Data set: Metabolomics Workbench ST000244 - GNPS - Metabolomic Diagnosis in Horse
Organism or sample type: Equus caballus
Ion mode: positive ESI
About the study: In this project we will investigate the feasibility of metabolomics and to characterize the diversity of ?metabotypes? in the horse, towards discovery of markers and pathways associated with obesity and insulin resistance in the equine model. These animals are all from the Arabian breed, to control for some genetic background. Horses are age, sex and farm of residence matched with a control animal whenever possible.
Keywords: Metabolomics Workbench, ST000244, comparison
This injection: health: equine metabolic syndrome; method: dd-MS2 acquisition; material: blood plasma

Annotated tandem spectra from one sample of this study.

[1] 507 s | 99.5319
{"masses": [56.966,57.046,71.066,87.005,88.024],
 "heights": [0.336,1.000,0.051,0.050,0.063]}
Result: Not annotated.

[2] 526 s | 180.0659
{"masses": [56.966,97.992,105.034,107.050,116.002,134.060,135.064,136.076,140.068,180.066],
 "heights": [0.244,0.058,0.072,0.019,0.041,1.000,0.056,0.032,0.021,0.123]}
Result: Likely formula C9H9NO3 ([M+H]+, ion C9H10NO3+).
Peaks:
105.034 C7H5O+ (C2H5NO2 lost)
134.060 C8H8NO+ (CH2O2 lost)
180.066 precursor

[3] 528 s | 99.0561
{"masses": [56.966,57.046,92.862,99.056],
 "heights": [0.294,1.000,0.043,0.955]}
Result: Likely formula C4H6N2O ([M+H]+, ion C4H7N2O+).
Ranked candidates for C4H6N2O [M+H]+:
3,5-dimethyl-1,2,4-oxadiazole, Cc1noc(C)n1 (0.12)
something else (0.88)
Peaks:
57.046 C2H5N2+ (C2H2O lost)
99.056 precursor

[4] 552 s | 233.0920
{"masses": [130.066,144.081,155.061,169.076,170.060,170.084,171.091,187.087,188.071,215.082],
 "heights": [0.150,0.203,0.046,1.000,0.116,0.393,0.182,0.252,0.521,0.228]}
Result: Likely formula C12H12N2O3 ([M+H]+, ion C12H13N2O3+).
Ranked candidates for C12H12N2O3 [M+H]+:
O=C(O)C1NCC(O)c2c1[nH]c1ccccc21 (0.26)
1'-hydroxyspiro[indole-3,4'-pyrrolidine]-2'-carboxylic acid, O=C(O)C1CC2(C=Nc3ccccc32)CN1O (0.16)
O=CNC(Cc1c[nH]c2ccccc12)C(=O)O (0.12)
something else (0.46)
Peaks:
130.066 C9H8N+
144.081 C10H10N+ (C2H3NO3 lost)
155.061 C10H7N2+ (C2H6O3 lost)
169.076 C11H9N2+ (CH2O2 + H2O lost)
170.060 C11H8NO+ (CH5NO2 lost)
170.084 C11H10N2+•
171.091 C11H11N2+ (CH2O3 lost)
187.087 C11H11N2O+ (CH2O2 lost)
188.071 C11H10NO2+ (CH3NO lost)
215.082 C12H11N2O2+ (H2O lost)

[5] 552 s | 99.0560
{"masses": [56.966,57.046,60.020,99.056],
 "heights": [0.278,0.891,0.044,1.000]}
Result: Likely formula C4H6N2O ([M+H]+, ion C4H7N2O+).
Ranked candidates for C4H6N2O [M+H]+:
3,5-dimethyl-1,2,4-oxadiazole, Cc1noc(C)n1 (0.12)
something else (0.88)
Peaks:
57.046 C2H5N2+ (C2H2O lost)
99.056 precursor

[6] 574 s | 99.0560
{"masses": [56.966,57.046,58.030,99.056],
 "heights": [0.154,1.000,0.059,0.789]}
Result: Likely formula C4H6N2O ([M+H]+, ion C4H7N2O+).
Ranked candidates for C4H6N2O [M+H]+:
3,5-dimethyl-1,2,4-oxadiazole, Cc1noc(C)n1 (0.12)
something else (0.88)
Peaks:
57.046 C2H5N2+ (C2H2O lost)
58.030 C2H4NO+ (C2H3N lost)
99.056 precursor

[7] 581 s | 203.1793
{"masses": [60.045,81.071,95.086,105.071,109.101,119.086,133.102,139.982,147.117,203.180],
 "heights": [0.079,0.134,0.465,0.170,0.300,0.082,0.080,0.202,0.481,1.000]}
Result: The ion is C15H23+.
Peaks:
81.071 C6H9+
95.086 C7H11+
105.071 C8H9+ (C7H14 lost)
109.101 C8H13+ (C7H10 lost)
119.086 C9H11+ (C6H12 lost)
133.102 C10H13+ (C5H10 lost)
147.117 C11H15+ (C4H8 lost)
203.180 precursor

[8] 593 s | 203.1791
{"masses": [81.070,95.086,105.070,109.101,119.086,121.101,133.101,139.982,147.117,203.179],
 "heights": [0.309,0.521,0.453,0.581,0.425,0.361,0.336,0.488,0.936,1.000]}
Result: The ion is C15H23+.
Peaks:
81.070 C6H9+
95.086 C7H11+
105.070 C8H9+ (C7H14 lost)
109.101 C8H13+ (C7H10 lost)
119.086 C9H11+ (C6H12 lost)
121.101 C9H13+ (C6H10 lost)
133.101 C10H13+ (C5H10 lost)
147.117 C11H15+ (C4H8 lost)
203.179 precursor

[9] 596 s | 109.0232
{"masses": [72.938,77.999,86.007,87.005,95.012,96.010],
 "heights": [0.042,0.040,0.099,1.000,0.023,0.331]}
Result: No annotation.

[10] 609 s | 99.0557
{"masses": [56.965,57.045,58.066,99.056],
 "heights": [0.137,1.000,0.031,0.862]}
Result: Likely formula C4H6N2O ([M+H]+, ion C4H7N2O+).
Ranked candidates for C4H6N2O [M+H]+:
3,5-dimethyl-1,2,4-oxadiazole, Cc1noc(C)n1 (0.12)
something else (0.88)
Peaks:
57.045 C2H5N2+ (C2H2O lost)
99.056 precursor

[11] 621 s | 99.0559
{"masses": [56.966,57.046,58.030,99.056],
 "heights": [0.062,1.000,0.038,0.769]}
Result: Likely formula C4H6N2O ([M+H]+, ion C4H7N2O+).
Ranked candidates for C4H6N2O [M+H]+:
3,5-dimethyl-1,2,4-oxadiazole, Cc1noc(C)n1 (0.12)
something else (0.88)
Peaks:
57.046 C2H5N2+ (C2H2O lost)
99.056 precursor

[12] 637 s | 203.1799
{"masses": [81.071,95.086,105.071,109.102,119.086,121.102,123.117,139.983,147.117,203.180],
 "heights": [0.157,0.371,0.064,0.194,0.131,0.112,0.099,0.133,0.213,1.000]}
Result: The ion is C15H23+.
Peaks:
81.071 C6H9+
95.086 C7H11+
105.071 C8H9+ (C7H14 lost)
109.102 C8H13+ (C7H10 lost)
119.086 C9H11+ (C6H12 lost)
121.102 C9H13+ (C6H10 lost)
123.117 C9H15+ (C6H8 lost)
147.117 C11H15+ (C4H8 lost)
203.180 precursor

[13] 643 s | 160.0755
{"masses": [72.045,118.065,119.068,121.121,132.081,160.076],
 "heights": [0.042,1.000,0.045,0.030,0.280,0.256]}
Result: Likely formula C10H9NO ([M+H]+, ion C10H10NO+).
Ranked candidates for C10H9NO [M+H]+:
Indole-3-acetaldehyde, O=CCc1c[nH]c2ccccc12 (0.34)
something else (0.66)
Peaks:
72.045 C3H6NO+ (C7H4 lost)
118.065 C8H8N+ (C2H2O lost)
132.081 C9H10N+ (CO lost)
160.076 precursor

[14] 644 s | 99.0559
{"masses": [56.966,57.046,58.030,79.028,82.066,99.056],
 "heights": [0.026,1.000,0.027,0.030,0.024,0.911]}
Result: Likely formula C4H6N2O ([M+H]+, ion C4H7N2O+).
Ranked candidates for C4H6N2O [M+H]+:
3,5-dimethyl-1,2,4-oxadiazole, Cc1noc(C)n1 (0.12)
something else (0.88)
Peaks:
57.046 C2H5N2+ (C2H2O lost)
99.056 precursor

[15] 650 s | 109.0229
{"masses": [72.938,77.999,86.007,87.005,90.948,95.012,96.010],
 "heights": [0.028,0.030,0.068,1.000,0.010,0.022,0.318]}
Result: Not annotated.

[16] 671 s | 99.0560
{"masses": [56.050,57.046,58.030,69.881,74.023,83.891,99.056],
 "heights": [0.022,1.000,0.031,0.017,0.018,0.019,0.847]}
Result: Likely formula C4H6N2O ([M+H]+, ion C4H7N2O+).
Peaks:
57.046 C2H5N2+ (C2H2O lost)
99.056 precursor

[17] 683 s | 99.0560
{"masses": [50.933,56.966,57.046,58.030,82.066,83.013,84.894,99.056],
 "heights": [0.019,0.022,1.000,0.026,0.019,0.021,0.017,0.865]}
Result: Likely formula C4H6N2O ([M+H]+, ion C4H7N2O+).
Ranked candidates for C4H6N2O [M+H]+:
3,5-dimethyl-1,2,4-oxadiazole, Cc1noc(C)n1 (0.12)
something else (0.88)
Peaks:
57.046 C2H5N2+ (C2H2O lost)
99.056 precursor

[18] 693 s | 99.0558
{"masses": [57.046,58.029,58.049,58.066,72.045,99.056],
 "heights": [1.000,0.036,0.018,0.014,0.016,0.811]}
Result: Likely formula C4H6N2O ([M+H]+, ion C4H7N2O+).
Ranked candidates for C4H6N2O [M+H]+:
3,5-dimethyl-1,2,4-oxadiazole, Cc1noc(C)n1 (0.12)
something else (0.88)
Peaks:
57.046 C2H5N2+ (C2H2O lost)
99.056 precursor

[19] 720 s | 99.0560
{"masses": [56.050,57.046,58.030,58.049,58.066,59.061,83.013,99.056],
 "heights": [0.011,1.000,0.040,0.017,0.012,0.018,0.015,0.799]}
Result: Likely formula C4H6N2O ([M+H]+, ion C4H7N2O+).
Peaks:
57.046 C2H5N2+ (C2H2O lost)
99.056 precursor

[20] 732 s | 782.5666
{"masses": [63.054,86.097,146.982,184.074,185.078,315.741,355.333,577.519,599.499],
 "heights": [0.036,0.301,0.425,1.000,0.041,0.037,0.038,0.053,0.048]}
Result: The ion is C42H82NNaO8P+. Class: Glycerophospholipids.
Peaks:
86.097 C5H12N+
146.982 C2H5NaO4P+
